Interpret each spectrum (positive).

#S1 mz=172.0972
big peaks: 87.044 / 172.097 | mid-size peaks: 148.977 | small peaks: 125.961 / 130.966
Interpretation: Ion formula C8H14NO3+; adduct and structure open. May be an in-source fragment. Retention 193 s.
Peak assignments: m/z 172.097 C8H14NO3+ precursor; m/z 87.044 C4H7O2+

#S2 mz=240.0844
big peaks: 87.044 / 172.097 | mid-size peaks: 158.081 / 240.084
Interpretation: C9H15NNaO5+; most likely C9H15NO5 as [M+Na]+. No structure assigned. Likely class: Carboxylic acids and derivatives. This ion alone may not settle the call. Retention 223 s.
Peak assignments: m/z 240.084 C9H15NNaO5+ precursor; m/z 172.097 C8H14NO3+; m/z 158.081 C7H12NO3+; m/z 87.044 C4H7O2+

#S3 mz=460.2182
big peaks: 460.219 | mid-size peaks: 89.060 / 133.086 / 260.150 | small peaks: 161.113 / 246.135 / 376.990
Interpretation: Unassigned. Retention 147 s.

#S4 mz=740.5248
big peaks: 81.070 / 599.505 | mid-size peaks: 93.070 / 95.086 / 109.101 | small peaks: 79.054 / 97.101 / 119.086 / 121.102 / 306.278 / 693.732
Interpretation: phosphatidylethanolamine; PE 36:4; C41H74NO8P; [M+H]+. Retention 213 s.
Peak assignments: m/z 599.505 C39H67O4+; m/z 306.278 C20H36NO+; m/z 121.102 C9H13+; m/z 119.086 C9H11+; m/z 109.101 C8H13+; m/z 97.101 C7H13+; m/z 95.086 C7H11+; m/z 93.070 C7H9+; m/z 81.070 C6H9+; m/z 79.054 C6H7+

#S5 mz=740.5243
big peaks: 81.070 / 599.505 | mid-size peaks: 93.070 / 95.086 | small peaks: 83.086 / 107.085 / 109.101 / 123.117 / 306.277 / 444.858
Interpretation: [M+H]+ of PE 36:4, C41H74NO8P (rule-based lipid annotation). Retention 239 s.
Peak assignments: m/z 599.505 C39H67O4+; m/z 123.117 C9H15+; m/z 109.101 C8H13+; m/z 107.085 C8H11+; m/z 95.086 C7H11+; m/z 93.070 C7H9+; m/z 83.086 C6H11+; m/z 81.070 C6H9+

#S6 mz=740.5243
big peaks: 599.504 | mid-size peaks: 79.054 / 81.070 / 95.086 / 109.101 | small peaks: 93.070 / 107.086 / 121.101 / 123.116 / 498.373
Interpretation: PE 36:4, C41H74NO8P, [M+H]+; phosphatidylethanolamine by its class-specific fragments. Retention 229 s.
Peak assignments: m/z 599.504 C39H67O4+; m/z 498.373 C28H53NO4P+; m/z 123.116 C9H15+; m/z 121.101 C9H13+; m/z 109.101 C8H13+; m/z 107.086 C8H11+; m/z 95.086 C7H11+; m/z 93.070 C7H9+; m/z 81.070 C6H9+; m/z 79.054 C6H7+

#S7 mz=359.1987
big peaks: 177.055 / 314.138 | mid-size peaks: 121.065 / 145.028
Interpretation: Unknown. Retention 176 s.

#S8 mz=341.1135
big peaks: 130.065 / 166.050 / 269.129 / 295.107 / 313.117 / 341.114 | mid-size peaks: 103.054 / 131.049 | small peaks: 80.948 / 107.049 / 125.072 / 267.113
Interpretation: Best ion formula, uncertain: C18H17N2O5+. Retention 175 s.
Peak assignments: m/z 341.114 C18H17N2O5+ precursor; m/z 313.117 C17H17N2O4+; m/z 295.107 C17H15N2O3+; m/z 269.129 C16H17N2O2+; m/z 267.113 C16H15N2O2+; m/z 166.050 C8H8NO3+; m/z 131.049 C9H7O+; m/z 130.065 C9H8N+; m/z 125.072 C6H9N2O+; m/z 107.049 C7H7O+; m/z 103.054 C8H7+

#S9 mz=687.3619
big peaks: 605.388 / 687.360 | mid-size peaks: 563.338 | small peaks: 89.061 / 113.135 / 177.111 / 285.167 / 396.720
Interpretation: No annotation. Retention 187 s.

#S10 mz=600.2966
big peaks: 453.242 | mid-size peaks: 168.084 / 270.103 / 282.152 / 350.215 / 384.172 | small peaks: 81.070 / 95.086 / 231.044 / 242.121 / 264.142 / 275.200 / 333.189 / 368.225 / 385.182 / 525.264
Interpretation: Unknown. Retention 230 s.

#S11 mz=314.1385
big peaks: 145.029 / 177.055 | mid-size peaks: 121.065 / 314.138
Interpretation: feruloyltyramine, C18H19NO4, [M+H]+, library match (level 2). SMILES COc1cc(C=CC(=O)NCCc2ccc(O)cc2)ccc1O. Belongs to Benzenoids / Phenols. May be an in-source fragment of S7. Retention 176 s.
Peak assignments: m/z 314.138 C18H20NO4+ precursor; m/z 177.055 C10H9O3+ feruloyl acylium; m/z 145.029 C9H5O2+; m/z 121.065 C8H9O+ (*CCc1ccc(O)cc1)

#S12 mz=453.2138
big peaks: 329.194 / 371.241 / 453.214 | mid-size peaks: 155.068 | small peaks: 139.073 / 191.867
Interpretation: Unassigned. Retention 155 s.

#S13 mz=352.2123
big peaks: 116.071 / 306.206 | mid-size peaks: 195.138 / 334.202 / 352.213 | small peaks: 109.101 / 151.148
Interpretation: C19H30NO5+; most likely C19H29NO5 as [M+H]+. No structure assigned. Likely class: Carboxylic acids and derivatives. Retention 234 s.
Peak assignments: m/z 352.213 C19H30NO5+ precursor; m/z 334.202 C19H28NO4+; m/z 306.206 C18H28NO3+; m/z 195.138 C12H19O2+; m/z 151.148 C11H19+; m/z 116.071 C5H10NO2+; m/z 109.101 C8H13+

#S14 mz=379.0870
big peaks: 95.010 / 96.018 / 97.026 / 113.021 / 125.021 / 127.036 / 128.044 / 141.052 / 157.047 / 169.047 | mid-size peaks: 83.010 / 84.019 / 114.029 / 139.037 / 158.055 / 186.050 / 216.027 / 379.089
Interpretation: Not annotated. Retention 142 s.

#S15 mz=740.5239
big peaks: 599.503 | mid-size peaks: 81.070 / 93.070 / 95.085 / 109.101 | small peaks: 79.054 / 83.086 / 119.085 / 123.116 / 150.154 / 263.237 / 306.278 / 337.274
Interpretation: Level 3: PE 36:4 | C41H74NO8P | [M+H]+. Retention 224 s.
Peak assignments: m/z 599.503 C39H67O4+; m/z 337.274 C21H37O3+; m/z 306.278 C20H36NO+; m/z 263.237 C18H31O+; m/z 123.116 C9H15+; m/z 119.085 C9H11+; m/z 109.101 C8H13+; m/z 95.085 C7H11+; m/z 93.070 C7H9+; m/z 83.086 C6H11+; m/z 81.070 C6H9+; m/z 79.054 C6H7+

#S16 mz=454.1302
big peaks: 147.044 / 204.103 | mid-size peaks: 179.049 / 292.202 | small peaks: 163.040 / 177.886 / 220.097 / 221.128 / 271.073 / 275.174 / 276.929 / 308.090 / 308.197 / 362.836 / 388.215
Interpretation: No confident match or formula. Retention 140 s.

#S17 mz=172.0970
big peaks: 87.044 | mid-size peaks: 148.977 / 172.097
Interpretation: Ion formula C8H14NO3+; adduct and structure open. May be an in-source fragment. Retention 188 s.
Peak assignments: m/z 172.097 C8H14NO3+ precursor; m/z 87.044 C4H7O2+

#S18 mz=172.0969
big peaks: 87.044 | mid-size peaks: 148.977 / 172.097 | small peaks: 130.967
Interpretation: Ion formula C8H14NO3+; adduct and structure open. May be an in-source fragment. Retention 145 s.
Peak assignments: m/z 172.097 C8H14NO3+ precursor; m/z 87.044 C4H7O2+

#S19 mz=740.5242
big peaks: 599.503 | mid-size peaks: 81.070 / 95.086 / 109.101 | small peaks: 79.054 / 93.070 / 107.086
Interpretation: Lipid: PE 36:4 (C41H74NO8P, [M+H]+). Retention 218 s.
Peak assignments: m/z 599.503 C39H67O4+; m/z 109.101 C8H13+; m/z 107.086 C8H11+; m/z 95.086 C7H11+; m/z 93.070 C7H9+; m/z 81.070 C6H9+; m/z 79.054 C6H7+

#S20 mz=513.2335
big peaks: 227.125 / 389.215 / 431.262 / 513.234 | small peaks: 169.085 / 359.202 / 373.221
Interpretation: No annotation. Retention 140 s.

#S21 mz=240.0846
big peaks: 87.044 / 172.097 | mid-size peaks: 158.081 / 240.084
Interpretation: C9H15NNaO5+; most likely C9H15NO5 as [M+Na]+. No structure assigned. This ion alone may not settle the call. Retention 238 s.
Peak assignments: m/z 240.084 C9H15NNaO5+ precursor; m/z 172.097 C8H14NO3+; m/z 158.081 C7H12NO3+; m/z 87.044 C4H7O2+

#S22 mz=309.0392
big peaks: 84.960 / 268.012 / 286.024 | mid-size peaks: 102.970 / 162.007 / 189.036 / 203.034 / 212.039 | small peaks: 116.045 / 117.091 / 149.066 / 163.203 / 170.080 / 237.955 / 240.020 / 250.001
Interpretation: No annotation. Retention 153 s.

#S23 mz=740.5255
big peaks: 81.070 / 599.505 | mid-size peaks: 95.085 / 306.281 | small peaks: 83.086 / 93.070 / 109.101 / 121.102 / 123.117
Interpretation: Fragments are those of a phosphatidylethanolamine. Mass fits PE 36:4, C41H74NO8P, as [M+H]+. Retention 208 s.
Peak assignments: m/z 599.505 C39H67O4+; m/z 123.117 C9H15+; m/z 121.102 C9H13+; m/z 109.101 C8H13+; m/z 95.085 C7H11+; m/z 93.070 C7H9+; m/z 83.086 C6H11+; m/z 81.070 C6H9+

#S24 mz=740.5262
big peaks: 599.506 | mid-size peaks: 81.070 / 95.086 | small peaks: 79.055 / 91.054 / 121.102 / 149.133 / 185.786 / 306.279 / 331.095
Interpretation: phosphatidylethanolamine; PE 36:4; C41H74NO8P; [M+H]+. Retention 198 s.
Peak assignments: m/z 599.506 C39H67O4+; m/z 306.279 C20H36NO+; m/z 149.133 C11H17+; m/z 121.102 C9H13+; m/z 95.086 C7H11+; m/z 91.054 C7H7+; m/z 81.070 C6H9+; m/z 79.055 C6H7+

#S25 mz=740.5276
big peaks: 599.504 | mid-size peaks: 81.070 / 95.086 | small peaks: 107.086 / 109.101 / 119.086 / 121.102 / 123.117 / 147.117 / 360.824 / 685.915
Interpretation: Ion formula C41H75NO8P+; adduct and structure open. Likely class: Glycerophospholipids. Retention 206 s.
Peak assignments: m/z 599.504 C39H67O4+; m/z 147.117 C11H15+; m/z 123.117 C9H15+; m/z 121.102 C9H13+; m/z 119.086 C9H11+; m/z 109.101 C8H13+; m/z 107.086 C8H11+; m/z 95.086 C7H11+; m/z 81.070 C6H9+

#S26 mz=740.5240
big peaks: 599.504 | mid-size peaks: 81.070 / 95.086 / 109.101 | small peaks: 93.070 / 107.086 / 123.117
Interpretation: phosphatidylethanolamine; PE 36:4; C41H74NO8P; [M+H]+. Retention 234 s.
Peak assignments: m/z 599.504 C39H67O4+; m/z 123.117 C9H15+; m/z 109.101 C8H13+; m/z 107.086 C8H11+; m/z 95.086 C7H11+; m/z 93.070 C7H9+; m/z 81.070 C6H9+

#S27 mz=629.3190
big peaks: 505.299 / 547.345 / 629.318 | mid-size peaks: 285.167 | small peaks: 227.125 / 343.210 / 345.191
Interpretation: Unassigned. Retention 173 s.

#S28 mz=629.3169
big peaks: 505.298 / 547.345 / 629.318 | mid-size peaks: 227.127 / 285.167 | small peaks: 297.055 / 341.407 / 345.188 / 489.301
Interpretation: No annotation. Retention 171 s.

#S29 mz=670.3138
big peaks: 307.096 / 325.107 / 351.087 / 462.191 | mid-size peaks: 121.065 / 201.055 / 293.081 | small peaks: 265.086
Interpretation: No annotation. Retention 226 s.

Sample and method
Source: Zea mays
Acquired on: Q-Exactive
Preparation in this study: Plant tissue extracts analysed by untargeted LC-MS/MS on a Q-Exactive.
Sample metadata: time: time point T2; treatment: uninoculated control; material: root
Data set: Corn Time Laps II
Tags: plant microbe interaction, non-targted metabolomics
